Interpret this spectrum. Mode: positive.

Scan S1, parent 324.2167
[91.055,277] [C7H7+]  [95.050,272] [C6H7O+]  [97.065,338] [C6H9O+]  [101.060,5244] [C5H9O2+]  [115.076,449] [C6H11O2+]  [123.080,323] [C8H11O+]  [125.096,346] [C8H13O+]  [138.128,1005] [C9H16N+]  [151.075,284] [C9H11O2+]  [157.123,453] [C9H17O2+]  [159.118,301] [C12H15+]  [164.107,2683] [C10H14NO+]  [165.115,2405] [C10H15NO+•]  [173.133,312] [C13H17+]  [262.217,2462] [C17H28NO+ (CH2O3 lost)]  [288.130,337]  [306.208,1365] [C18H28NO3+ (H2O lost)]  [324.218,10000] [C18H30NO4+ (precursor)]
Best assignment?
The ion is C18H30NO4+. Elutes at 7.2 min.

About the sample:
Source: Pseudo-nitzschia galaxiae
Instrument: Q-Exactive
Preparation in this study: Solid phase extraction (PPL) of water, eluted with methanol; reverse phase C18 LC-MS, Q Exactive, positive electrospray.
Extract: filtered (DOM)
Material: culture dissolved organic matter
Study: Pseudonitzschia Metabolomes
Keywords: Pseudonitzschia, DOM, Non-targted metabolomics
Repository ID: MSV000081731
